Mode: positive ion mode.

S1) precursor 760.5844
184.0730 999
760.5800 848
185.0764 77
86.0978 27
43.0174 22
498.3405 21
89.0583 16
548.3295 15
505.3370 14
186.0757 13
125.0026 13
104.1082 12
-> Lipid: PC 34:1 (C42H82NO8P, [M+H]+). RT = 117 s

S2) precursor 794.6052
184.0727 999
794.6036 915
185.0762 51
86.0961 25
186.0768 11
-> C46H85NO7P+; most likely C46H84NO7P as [M+H]+. No structure assigned. Likely class: Glycerophospholipids. Estimated probability 0.96. RT = 154 s

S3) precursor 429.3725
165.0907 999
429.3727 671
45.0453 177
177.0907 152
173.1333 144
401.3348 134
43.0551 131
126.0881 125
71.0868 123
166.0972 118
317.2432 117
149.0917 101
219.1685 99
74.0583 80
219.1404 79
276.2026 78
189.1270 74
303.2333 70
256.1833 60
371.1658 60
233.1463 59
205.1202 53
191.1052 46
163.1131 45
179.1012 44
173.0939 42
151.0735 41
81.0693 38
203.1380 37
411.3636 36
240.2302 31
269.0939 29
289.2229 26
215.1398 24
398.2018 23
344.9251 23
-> Composition C29H49O2+; not identified further. Estimated probability 0.99. RT = 139 s

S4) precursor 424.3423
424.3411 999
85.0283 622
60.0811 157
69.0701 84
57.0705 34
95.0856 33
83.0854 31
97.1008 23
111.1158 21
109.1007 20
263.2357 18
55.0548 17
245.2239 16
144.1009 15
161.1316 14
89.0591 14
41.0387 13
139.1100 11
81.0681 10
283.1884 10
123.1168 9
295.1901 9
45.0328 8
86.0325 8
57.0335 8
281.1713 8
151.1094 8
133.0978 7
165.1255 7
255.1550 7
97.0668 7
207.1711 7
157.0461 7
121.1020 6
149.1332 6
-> Composition C25H46NO4+; not identified further. Likely class: Fatty Acyls. Estimated probability 1.00. RT = 162 s

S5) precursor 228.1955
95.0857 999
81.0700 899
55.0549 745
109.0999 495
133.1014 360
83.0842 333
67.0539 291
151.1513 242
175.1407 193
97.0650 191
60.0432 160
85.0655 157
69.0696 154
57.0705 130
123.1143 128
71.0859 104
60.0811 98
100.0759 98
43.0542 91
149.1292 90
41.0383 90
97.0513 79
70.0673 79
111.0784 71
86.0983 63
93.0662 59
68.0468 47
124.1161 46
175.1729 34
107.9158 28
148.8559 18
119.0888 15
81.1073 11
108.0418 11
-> Peaks explained: 133.1014 C10H13+, 95.0857 C7H11+, 81.0700 C6H9+, 55.0549 C4H7+. Composition C13H26NO2+; not identified further. Estimated probability 1.00. RT = 110 s

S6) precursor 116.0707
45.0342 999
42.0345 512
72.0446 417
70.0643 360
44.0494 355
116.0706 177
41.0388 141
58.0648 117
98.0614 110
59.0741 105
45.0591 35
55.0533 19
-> C5H10NO2+; most likely C5H9NO2 as [M+H]+. No structure assigned. Estimated probability 0.80. RT = 126 s

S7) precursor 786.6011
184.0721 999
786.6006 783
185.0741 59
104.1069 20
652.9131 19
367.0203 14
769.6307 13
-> Fragments are those of a phosphatidylcholine. Mass fits PC 36:2, C44H84NO8P, as [M+H]+. Only the total of carbons and double bonds is known. RT = 147 s

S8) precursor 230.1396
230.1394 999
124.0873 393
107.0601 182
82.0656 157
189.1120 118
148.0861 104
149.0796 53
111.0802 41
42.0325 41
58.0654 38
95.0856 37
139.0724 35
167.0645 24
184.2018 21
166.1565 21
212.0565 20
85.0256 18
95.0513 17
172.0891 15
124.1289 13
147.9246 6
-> Composition C12H16N5+; not identified further. Likely class: Diazines. Estimated probability 0.94. RT = 120 s

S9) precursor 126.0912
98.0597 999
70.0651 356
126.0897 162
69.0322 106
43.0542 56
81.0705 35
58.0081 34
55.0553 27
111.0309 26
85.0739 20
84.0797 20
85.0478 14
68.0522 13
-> Composition C7H12NO+; not identified further. May be an in-source fragment. Estimated probability 1.00. RT = 95 s

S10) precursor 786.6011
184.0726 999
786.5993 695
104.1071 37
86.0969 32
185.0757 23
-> Composition C44H85NO8P+; not identified further. Likely class: Glycerophospholipids. Estimated probability 1.00. RT = 106 s

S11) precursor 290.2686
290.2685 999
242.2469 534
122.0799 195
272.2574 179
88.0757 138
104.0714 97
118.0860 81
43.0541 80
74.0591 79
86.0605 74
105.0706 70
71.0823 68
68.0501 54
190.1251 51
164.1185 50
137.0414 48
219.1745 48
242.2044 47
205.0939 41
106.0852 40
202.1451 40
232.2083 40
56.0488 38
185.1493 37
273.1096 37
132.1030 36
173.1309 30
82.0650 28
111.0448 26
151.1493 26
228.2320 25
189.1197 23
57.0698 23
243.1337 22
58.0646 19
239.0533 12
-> Composition C16H36NO3+; not identified further. Estimated probability 0.99. RT = 114 s

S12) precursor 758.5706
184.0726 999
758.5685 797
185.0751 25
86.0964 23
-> C42H81NO8P+; most likely C42H80NO8P as [M+H]+. No structure assigned. Likely class: Glycerophospholipids. Estimated probability 0.94. RT = 94 s

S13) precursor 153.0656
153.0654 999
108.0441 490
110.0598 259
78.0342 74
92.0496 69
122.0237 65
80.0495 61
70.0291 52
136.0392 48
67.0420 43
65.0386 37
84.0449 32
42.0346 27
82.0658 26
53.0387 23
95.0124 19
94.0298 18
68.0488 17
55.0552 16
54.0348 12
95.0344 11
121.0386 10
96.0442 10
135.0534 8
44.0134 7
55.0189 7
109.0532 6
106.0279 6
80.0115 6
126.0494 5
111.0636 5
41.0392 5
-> Fragments: 110.0598 C6H8NO+, 108.0441 C6H6NO+. N1-Methyl-2-pyridone-5-carboxamide, C7H8N2O2, [M+H]+, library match (level 2). SMILES c1(=O)ccc(C(=N)O)cn1C. Compound class: Organoheterocyclic compounds > Pyridines and derivatives. RT = 105 s

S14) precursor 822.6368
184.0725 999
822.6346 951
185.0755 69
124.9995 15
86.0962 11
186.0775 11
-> ether phosphatidylcholine; PC O-40:5; C48H88NO7P; [M+H]+. RT = 160 s

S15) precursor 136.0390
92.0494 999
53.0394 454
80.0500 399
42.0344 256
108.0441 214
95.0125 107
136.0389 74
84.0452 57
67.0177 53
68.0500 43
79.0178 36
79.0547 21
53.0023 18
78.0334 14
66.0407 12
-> Main product ions: 108.0441 C6H6NO+, 95.0125 C5H3O2+, 92.0494 C6H6N+, 80.0500 C5H6N+, 67.0177 C4H3O+, 53.0394 C4H5+. Composition C7H6NO2+; not identified further. Likely class: Pyridines and derivatives. Estimated probability 1.00. RT = 113 s

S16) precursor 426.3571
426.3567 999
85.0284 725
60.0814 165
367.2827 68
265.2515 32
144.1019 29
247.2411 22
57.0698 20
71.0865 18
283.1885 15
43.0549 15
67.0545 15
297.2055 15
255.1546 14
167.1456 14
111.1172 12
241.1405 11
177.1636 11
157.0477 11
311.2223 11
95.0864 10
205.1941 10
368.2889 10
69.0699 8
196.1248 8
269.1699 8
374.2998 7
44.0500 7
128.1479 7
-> Composition C25H48NO4+; not identified further. Likely class: Fatty Acyls. Estimated probability 1.00. RT = 155 s

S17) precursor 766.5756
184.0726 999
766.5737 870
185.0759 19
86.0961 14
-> Composition C44H81NO7P+; not identified further. Likely class: Glycerophospholipids. Estimated probability 0.99. RT = 162 s

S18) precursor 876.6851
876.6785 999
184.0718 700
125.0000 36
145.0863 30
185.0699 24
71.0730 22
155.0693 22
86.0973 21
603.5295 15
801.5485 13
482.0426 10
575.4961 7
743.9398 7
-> ether phosphatidylcholine; PC O-44:6; C52H94NO7P; [M+H]+. RT = 150 s

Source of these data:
Organism: Homo sapiens
MS platform: 6545 Q-TOF LC/MS
Dose: 2 uL injection
Project: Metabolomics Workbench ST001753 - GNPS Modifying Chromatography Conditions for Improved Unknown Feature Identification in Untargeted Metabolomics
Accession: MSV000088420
